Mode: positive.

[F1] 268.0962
(81.0698) 11 (C6H9+), (93.0697) 8 (C7H9+), (95.0854) 6, (107.0489) 14 (C7H7O+), (121.1011) 5, (133.1008) 5,
(144.0442) 16 (C9H6NO+), (145.1009) 5, (217.1217) 5, (222.0912) 5 (C15H12NO+ (CH2O2 lost)), (249.1845) 6, (250.0858) 47 (C16H12NO2+ (H2O lost)),
(251.0842) 7, (268.0963) 100 (C16H14NO3+ precursor)
Ion formula C16H14NO3+; adduct and structure open. It comes off at 4.5 min.

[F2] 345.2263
(81.0697) 25 (C6H9+), (93.0697) 24 (C7H9+), (95.0853) 25 (C7H11+), (119.0853) 25 (C9H11+), (121.1009) 27, (133.1008) 24 (C10H13+),
(145.1008) 31 (C11H13+), (171.1161) 23 (C13H15+), (177.0882) 32, (255.1738) 42 (C18H23O+ (H10O5 lost)), (273.1844) 100 (C18H25O2+ (H8O4 lost)), (275.1998) 45,
(291.1949) 100 (C18H27O3+ (3 H2O lost)), (309.2065) 30 (C18H29O4+ (2 H2O lost))
Ion formula C18H33O6+; adduct and structure open. This ion alone may not settle the call. It comes off at 4.2 min.

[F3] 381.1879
(109.1030) 2, (119.0874) 3, (121.1030) 3, (145.1031) 4, (187.1480) 4 (C14H19+), (205.1586) 2 (C14H21O+),
(215.1270) 5 (C11H19O4+), (319.1873) 6 (C17H28NaO4+ (CH2O3 lost)), (327.1944) 3, (345.2051) 4, (363.1772) 28 (C18H28NaO6+ (H2O lost)), (363.2168) 4,
(364.1805) 3, (381.1872) 100 (C18H30NaO7+ precursor)
Ion formula C18H30NaO7+; adduct and structure open. It comes off at 4.0 min.

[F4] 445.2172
(110.0962) 11 (C7H12N+), (181.1697) 6 (C11H21N2+), (209.1645) 65 (C12H21N2O+), (237.1593) 100 (C13H21N2O2+), (238.1627) 8, (255.1701) 14 (C13H23N2O3+),
(265.1543) 10 (C14H21N2O3+), (283.1645) 10 (C14H23N2O4+), (308.0911) 34, (381.2011) 14 (C19H29N2O6+ (CH2O2 + H2O lost)), (399.2114) 13 (C19H31N2O7+ (CH2O2 lost)), (409.1965) 7 (C20H29N2O7+ (2 H2O lost)),
(427.2078) 19 (C20H31N2O8+ (H2O lost)), (445.2161) 7 (C20H33N2O9+ precursor)
Best ion formula, uncertain: C20H33N2O9+. It comes off at 3.7 min.

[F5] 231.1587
(71.0491) 33 (C4H7O+), (81.0697) 17 (C6H9+), (93.0697) 18 (C7H9+), (95.0853) 19 (C7H11+), (129.0543) 16 (C6H9O3+), (135.1166) 100 (C10H15+ (C2H8O4 lost)),
(149.1321) 14 (C11H17+ (CH6O4 lost)), (153.1270) 67 (C10H17O+ (C2H6O3 lost)), (159.1164) 15 (C12H15+ (H8O4 lost)), (171.1378) 14 (C10H19O2+ (C2H4O2 lost)), (177.1271) 22 (C12H17O+ (3 H2O lost)), (191.0699) 33,
(195.1376) 39 (C12H19O2+ (2 H2O lost)), (213.1475) 19 (C12H21O3+ (H2O lost))
Likely formula C12H22O4 ([M+H]+, ion C12H23O4+). It comes off at 3.7 min.

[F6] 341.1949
(93.0697) 36 (C7H9+), (107.0854) 37 (C8H11+), (109.0647) 54 (C7H9O+), (131.0853) 32 (C10H11+), (133.1010) 35 (C10H13+), (135.0801) 35 (C9H11O+),
(137.0595) 100 (C8H9O2+), (149.0958) 31 (C10H13O+), (177.0906) 34 (C11H13O2+), (269.1532) 47 (C18H21O2+ (H8O4 lost)), (287.1635) 57 (C18H23O3+ (3 H2O lost)), (295.1646) 31,
(305.1740) 55 (C18H25O4+ (2 H2O lost)), (323.1870) 35
The ion is best explained as C18H29O6+. It comes off at 3.7 min.

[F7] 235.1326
(93.0697) 15 (C7H9+), (105.0698) 13 (C8H9+), (119.0853) 12 (C9H11+), (133.0647) 12 (C9H9O+), (147.1165) 14 (C11H15+ (C3H4O3 lost)), (157.1008) 13 (C12H13+ (C2H6O3 lost)),
(171.1165) 40 (C13H15+ (CH2O2 + H2O lost)), (175.1113) 16 (C12H15O+ (C2H4O2 lost)), (189.1270) 30 (C13H17O+ (CH2O2 lost)), (191.0699) 14, (199.1113) 15 (C14H15O+ (2 H2O lost)), (217.0875) 17,
(217.1218) 68 (C14H17O2+ (H2O lost)), (235.1321) 100 (C14H19O3+ precursor)
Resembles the [M+H]+ spectrum of parthenolide (C=C1C(=O)OC2C1CCC(C)=CCCC1(C)OC21, m/z 249.1485); the precursor differs by -CH2. So [M+H]+ of C14H18O3. The link is tentative. It comes off at 4.7 min.

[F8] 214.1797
(67.0542) 24 (C5H7+), (69.0699) 19 (C5H9+), (81.0698) 54 (C6H9+), (83.0854) 20 (C6H11+), (85.0647) 22 (C5H9O+), (95.0854) 100 (C7H11+),
(97.0647) 15 (C6H9O+), (109.1011) 21 (C8H13+), (133.1010) 17 (C10H13+ (C2H11NO2 lost)), (135.1166) 16 (C10H15+ (C2H9NO2 lost)), (161.1322) 51 (C12H17+ (2 H2O + NH3 lost)), (172.0966) 64,
(179.1428) 32 (C12H19O+ (H2O + NH3 lost)), (197.1532) 16 (C12H21O2+ (NH3 lost))
Ion formula C12H24NO2+; adduct and structure open. It comes off at 4.4 min.

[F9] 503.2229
(84.0806) 12 (C5H10N+), (168.1015) 28 (C9H14NO2+), (267.1698) 74 (C14H23N2O3+), (268.1731) 6, (295.1645) 100 (C15H23N2O4+), (296.1678) 9,
(313.1751) 10 (C15H25N2O5+), (323.1594) 19 (C16H23N2O5+), (341.1698) 13 (C16H25N2O6+), (439.2065) 10 (C21H31N2O8+ (CH2O2 + H2O lost)), (457.2169) 11 (C21H33N2O9+ (CH2O2 lost)), (467.2011) 6 (C22H31N2O9+ (2 H2O lost)),
(485.2119) 20 (C22H33N2O10+ (H2O lost)), (503.2227) 6 (C22H35N2O11+ precursor)
C22H35N2O11+ fits the precursor and fragments; [M+H]+ of C22H34N2O11. Structure not assigned. It comes off at 3.8 min.

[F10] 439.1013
(217.0490) 8 (C12H9O4+), (245.0440) 4 (C13H9O5+), (273.0387) 47 (C14H9O6+), (274.0428) 5, (351.0855) 3 (C20H15O6+ (C3H4O3 lost)), (355.0802) 3 (C19H15O7+ (C4H4O2 lost)),
(361.0697) 3 (C21H13O6+ (C2H6O3 lost)), (364.0565) 3, (375.0851) 4 (C22H15O6+ (CH2O2 + H2O lost)), (379.0799) 6 (C21H15O7+ (C2H4O2 lost)), (397.0903) 7 (C21H17O8+ (C2H2O lost)), (403.0801) 3 (C23H15O7+ (2 H2O lost)),
(421.0907) 4 (C23H17O8+ (H2O lost)), (439.1012) 100 (C23H19O9+ precursor)
Likely formula C23H18O9 ([M+H]+, ion C23H19O9+). It comes off at 4.2 min.

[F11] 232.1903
(55.0545) 36 (C4H7+), (57.0701) 29 (C4H9+), (67.0542) 22 (C5H7+), (69.0698) 98 (C5H9+), (72.0443) 40 (C3H6NO+), (81.0698) 41 (C6H9+),
(83.0854) 100 (C6H11+), (86.0599) 23 (C4H8NO+), (93.0697) 31 (C7H9+), (95.0854) 43 (C7H11+), (97.0647) 29 (C6H9O+), (100.0755) 28 (C5H10NO+),
(107.0854) 29 (C8H11+), (149.1322) 31 (C11H17+ (CH9NO3 lost))
Ion formula C12H26NO3+; adduct and structure open. It comes off at 4.6 min.

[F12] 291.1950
(81.0697) 48 (C6H9+), (93.0697) 25 (C7H9+), (109.0646) 34 (C7H9O+), (119.0853) 31 (C9H11+), (121.1009) 37, (131.0853) 24 (C10H11+),
(137.0595) 34, (145.1009) 34 (C11H13+), (159.1165) 23 (C12H15+), (161.1321) 100 (C12H17+), (237.1634) 28, (255.1738) 28 (C18H23O+ (2 H2O lost)),
(273.1844) 95 (C18H25O2+ (H2O lost)), (291.1949) 85 (C18H27O3+ precursor)
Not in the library, but it fragments like 6-Oxocativic acid (CC1=CC(=O)C2C(C)(C)CCCC2(C)C1CCC(C)CC(=O)O) offset by -30.0470 = -C2H6. Likely C18H26O3, observed as [M+H]+. The link is tentative. It comes off at 4.6 min.

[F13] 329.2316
(67.0542) 14 (C5H7+), (81.0698) 29 (C6H9+), (93.0697) 14 (C7H9+), (95.0854) 19 (C7H11+), (107.0854) 15 (C8H11+), (119.0854) 13 (C9H11+),
(121.1010) 43, (125.0959) 100 (C8H13O+), (135.1166) 23 (C10H15+), (145.1010) 22 (C11H13+), (163.1114) 41, (181.1220) 41 (C11H17O2+),
(275.2001) 30 (C18H27O2+ (3 H2O lost)), (293.2108) 28 (C18H29O3+ (2 H2O lost))
Level 3: related to FA 18:2;O, with +O2 (+31.9898 Da). So [M+H]+ of C18H32O5. The formula is firmer than the structure. It comes off at 3.8 min.

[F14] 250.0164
(113.0231) 25 (C5H5O3+), (121.0281) 95 (C7H5O2+), (122.0314) 4, (129.9955) 14 (C4H4NO2S+), (145.1008) 3, (191.1054) 3,
(200.0339) 4, (205.0855) 10, (215.1065) 3, (233.1164) 3, (250.0163) 100 (C11H8NO4S+ precursor)
Likely formula C11H7NO4S ([M+H]+, ion C11H8NO4S+). It comes off at 3.7 min.
Chance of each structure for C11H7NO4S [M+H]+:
  O=C(O)c1csc(C(=O)c2ccc(O)cc2)n1 (in silico), p=0.08
  O=C(O)c1csc(C(=O)c2ccccc2O)n1 (in silico), p=0.04
  something else, p=0.88

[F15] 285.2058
(67.0542) 56 (C5H7+), (81.0698) 64 (C6H9+), (93.0698) 42 (C7H9+), (95.0854) 59 (C7H11+), (107.0854) 56 (C8H11+), (109.1010) 59 (C8H13+),
(121.1010) 100, (133.1009) 45 (C10H13+), (135.1166) 59 (C10H15+), (143.0701) 31, (213.1635) 41 (C16H21+ (H8O4 lost)), (231.1740) 34 (C16H23O+ (3 H2O lost)),
(249.1845) 91 (C16H25O2+ (2 H2O lost)), (267.1955) 44 (C16H27O3+ (H2O lost))
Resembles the [M+H-H2O]+ spectrum of FA 18:2;O3 (m/z 311.2217); the precursor differs by -C2H2. Ion formula C16H29O4+. The formula is firmer than the structure. It comes off at 4.7 min.

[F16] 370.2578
(81.0698) 32 (C6H9+), (95.0853) 37 (C7H11+), (97.1010) 35 (C7H13+), (109.0648) 43 (C7H9O+), (111.0438) 29 (C6H7O2+), (129.0544) 42 (C6H9O3+),
(133.1008) 30 (C10H13+), (135.1167) 72 (C10H15+), (137.0595) 77 (C8H9O2+), (147.0647) 46 (C6H11O4+), (163.0361) 37, (289.1787) 44 (C18H25O3+ (C2H11NO2 lost)),
(307.1898) 100 (C18H27O4+ (C2H9NO lost)), (325.2002) 56 (C18H29O5+ (C2H7N lost))
Ion formula C20H36NO5+; adduct and structure open. It comes off at 4.8 min.

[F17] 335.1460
(130.0649) 14, (137.0960) 4 (C9H13O+), (177.0906) 5 (C11H13O2+), (231.1011) 5 (C14H15O3+), (234.1487) 4, (241.0852) 5,
(270.0418) 7, (273.1457) 21 (C15H22NaO3+ (CH2O3 lost)), (288.0525) 8, (293.0576) 11, (294.0611) 5, (299.0909) 3,
(317.1358) 17 (C16H22NaO5+ (H2O lost)), (335.1459) 100 (C16H24NaO6+ precursor)
Ion formula C16H24NaO6+; adduct and structure open. It comes off at 4.0 min.

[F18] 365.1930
(81.0698) 1 (C6H9+), (109.1010) 2 (C8H13+), (121.1011) 2, (123.0439) 1 (C7H7O2+), (151.0725) 1 (C7H12NaO2+), (189.1635) 2 (C14H21+),
(305.0417) 2, (319.0583) 2, (329.2097) 3, (334.1066) 2, (347.1826) 13 (C18H28NaO5+ (H2O lost)), (347.2216) 2,
(348.1851) 2, (365.1926) 100 (C18H30NaO6+ precursor)
Likely formula C18H30O6 ([M+Na]+, ion C18H30NaO6+). It comes off at 3.8 min.

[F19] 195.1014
(67.0542) 9 (C5H7+), (79.0541) 4 (C6H7+), (81.0698) 14 (C6H9+), (91.0541) 4 (C7H7+), (93.0697) 11 (C7H9+), (95.0854) 7 (C7H11+),
(107.0853) 6 (C8H11+ (C3H4O3 lost)), (117.0696) 4 (C9H9+ (C2H6O3 lost)), (133.1010) 5 (C10H13+ (CH2O3 lost)), (135.1166) 8, (149.1322) 7, (159.1165) 5,
(177.1271) 4, (195.1012) 100 (C11H15O3+ precursor)
Ion formula C11H15O3+; adduct and structure open. It comes off at 4.7 min.

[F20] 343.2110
(81.0698) 59 (C6H9+), (93.0697) 35 (C7H9+), (95.0853) 56 (C7H11+), (119.0853) 49 (C9H11+), (121.1010) 90, (123.0802) 100 (C8H11O+),
(135.1165) 35 (C10H15+), (137.0960) 36 (C9H13O+), (145.1009) 44 (C11H13+), (151.0750) 84 (C9H11O2+), (163.1115) 52 (C11H15O+), (271.1688) 58 (C18H23O2+ (H8O4 lost)),
(289.1796) 68 (C18H25O3+ (3 H2O lost)), (307.1907) 77 (C18H27O4+ (2 H2O lost))
Likely formula C18H30O6 ([M+H]+, ion C18H31O6+). It comes off at 4.5 min.

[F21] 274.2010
(81.0697) 38 (C6H9+), (93.0697) 37 (C7H9+), (95.0854) 52 (C7H11+), (105.0697) 47 (C8H9+), (119.0853) 66 (C9H11+), (131.0853) 41 (C10H11+),
(133.1009) 59 (C10H13+), (145.1009) 46 (C11H13+), (147.1165) 39 (C11H15+), (159.1165) 36 (C12H15+), (161.1321) 45 (C12H17+), (175.1478) 70 (C13H19+ (CH9NO4 lost)),
(203.1427) 100 (C14H19O+ (H9NO3 lost)), (221.1532) 82 (C14H21O2+ (2 H2O + NH3 lost))
Ion formula C14H28NO4+; adduct and structure open. It comes off at 4.1 min.

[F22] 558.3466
(89.0595) 17 (C4H9O2+), (97.1011) 4, (125.0959) 4 (C8H13O+), (133.0857) 10 (C6H13O3+), (215.1273) 100 (C11H19O4+), (216.1306) 6,
(259.1535) 15 (C13H23O5+), (303.1796) 13 (C15H27O6+), (347.2056) 6, (523.3109) 8 (C25H47O11+ (H2O + NH3 lost))
Likely formula C25H48O12 ([M+NH4]+, ion C25H52NO12+). It comes off at 4.3 min.
Chance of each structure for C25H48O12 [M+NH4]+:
  O=C(O)CCCCCCCC(=O)OCCOCCOCCOCCOCCOCCOCCOCCO (in silico), p=0.13
  O=C(CCCCCCCC(=O)OCCOCCOCCOCCO)OCCOCCOCCOCCO (in silico), p=0.09
  something else, p=0.78

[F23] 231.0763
(72.0807) 3, (130.0649) 13 (C9H8N+), (144.0804) 5 (C10H10N+ (C2HNO3 lost)), (146.0596) 4, (155.0356) 3, (159.0914) 23 (C10H11N2+ (C2O3 lost)),
(185.0707) 100 (C11H9N2O+ (CH2O2 lost)), (186.0740) 5, (186.0910) 3, (188.0702) 7 (C11H10NO2+ (HNCO lost)), (203.0692) 16, (213.0663) 5 (C12H9N2O2+ (H2O lost)),
(214.0859) 28, (231.0751) 54 (C12H11N2O3+ precursor)
Ion formula C12H11N2O3+; adduct and structure open. It comes off at 3.5 min.

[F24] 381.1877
(69.0698) 2 (C5H9+), (81.0696) 2 (C6H9+), (139.0501) 3, (193.0832) 2 (C9H14NaO3+), (207.1138) 1, (211.0937) 4 (C9H16NaO4+),
(235.1077) 8, (261.0753) 2, (275.0369) 4, (327.1938) 2, (345.2056) 2, (363.1772) 17 (C18H28NaO6+ (H2O lost)),
(364.1786) 2, (381.1873) 100 (C18H30NaO7+ precursor)
Ion formula C18H30NaO7+; adduct and structure open. It comes off at 3.6 min.

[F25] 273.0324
(129.9955) 25 (C4H4NO2S+), (144.0441) 100 (C9H6NO+), (145.0475) 5, (273.0326) 21 (C13H9N2O3S+ precursor)
Ion formula C13H9N2O3S+; adduct and structure open. It comes off at 4.5 min.

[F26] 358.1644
(62.0602) 5 (C2H8NO+), (81.0698) 6 (C6H9+), (84.0807) 3, (101.0232) 4 (C4H5O3+), (102.0912) 100 (C5H12NO+), (123.1166) 18 (C9H15+),
(128.1067) 4, (137.0595) 21 (C8H9O2+), (160.0755) 7 (C10H10NO+), (178.0860) 5 (C10H12NO2+), (181.0856) 36 (C10H13O3+)
Best ion formula, uncertain: C20H24NO5+. It comes off at 3.9 min.

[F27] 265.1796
(81.0698) 78 (C6H9+), (85.0647) 30 (C5H9O+), (93.0698) 47 (C7H9+), (95.0854) 42 (C7H11+), (99.0803) 42, (107.0854) 43 (C8H11+),
(109.1010) 86 (C8H13+), (119.0854) 41 (C9H11+), (121.1010) 42, (139.0751) 100 (C8H11O2+), (145.1010) 43 (C11H13+), (173.0958) 27,
(187.1478) 42 (C14H19+ (C2H6O3 lost)), (247.1688) 40 (C16H23O2+ (H2O lost))
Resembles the [M+H]+ spectrum of 7-methylidene-10-oxo-4-propan-2-ylundec-5-enoic acid (C=C(C=CC(CCC(=O)O)C(C)C)CCC(C)=O, m/z 253.1798); the precursor differs by +C. Likely C16H24O3, observed as [M+H]+. The formula is firmer than the structure. It comes off at 3.9 min.

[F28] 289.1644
(81.0698) 25 (C6H9+), (93.0698) 23 (C7H9+), (95.0854) 34 (C7H11+), (121.0647) 53 (C8H9O+), (139.0744) 25 (C8H11O2+), (147.1167) 33 (C11H15+),
(175.1114) 28 (C12H15O+), (189.1273) 24 (C13H17O+), (193.1221) 42 (C12H17O2+ (C2H8O4 lost)), (199.1115) 26 (C14H15O+ (H10O5 lost)), (211.1327) 58 (C12H19O3+ (C2H6O3 lost)), (217.1221) 100 (C14H17O2+ (H8O4 lost)),
(235.1325) 85 (C14H19O3+ (3 H2O lost)), (253.1430) 66 (C14H21O4+ (2 H2O lost))
Likely formula C14H24O6 ([M+H]+, ion C14H25O6+). It comes off at 3.5 min.
Chance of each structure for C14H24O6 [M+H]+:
  3,10-dihydroxy-4,9-dimethyldodec-6-enedioic acid, CC(CC=CCC(C)C(O)CC(=O)O)C(O)CC(=O)O, p=0.30
  something else, p=0.70

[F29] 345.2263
(81.0698) 30 (C6H9+), (95.0853) 30 (C7H11+), (119.0853) 28 (C9H11+), (121.1010) 32, (139.0388) 29 (C7H7O3+), (139.1115) 60 (C9H15O+),
(145.1009) 29 (C11H13+), (147.0802) 30 (C10H11O+), (165.0906) 85 (C10H13O2+), (183.1012) 71 (C10H15O3+), (273.1848) 57 (C18H25O2+ (H8O4 lost)), (291.1952) 100 (C18H27O3+ (3 H2O lost)),
(309.2063) 97 (C18H29O4+ (2 H2O lost)), (327.2158) 27 (C18H31O5+ (H2O lost))
Likely formula C18H32O6 ([M+H]+, ion C18H33O6+). It comes off at 3.7 min.

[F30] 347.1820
(109.1010) 3, (275.2002) 3, (329.1716) 82 (C18H26NaO4+ (H2O lost)), (330.1749) 10, (347.1821) 100 (C18H28NaO5+ precursor)
Likely formula C18H28O5 ([M+Na]+, ion C18H28NaO5+). It comes off at 4.2 min.
Chance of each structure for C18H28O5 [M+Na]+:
  Hymeglusin, CC(=CC(=O)O)C=C(C)CC(C)CCCCC1OC(=O)C1CO, p=0.24
  CCC1C(=O)CC(O)C1C=CC(O)CC=CCCCCC(=O)O, p=0.07
  CCC(O)C=CC1C(O)CC(=O)C1CC=CCCCCC(=O)O, p=0.04
  CCC=CCC1C(O)CC(=O)C1C=CC(O)CCCCC(=O)O, p=0.04
  something else, p=0.61

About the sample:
Organism or sample type: Alternaria
Acquired on: Q Exactive
Material: fungal culture extract
Extract: ethyl acetate
Time: 3 weeks
Method: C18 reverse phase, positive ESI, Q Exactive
Study: Chemical and Genetic Fungal Diversity
Tags: LCMS, ALTERNARIA
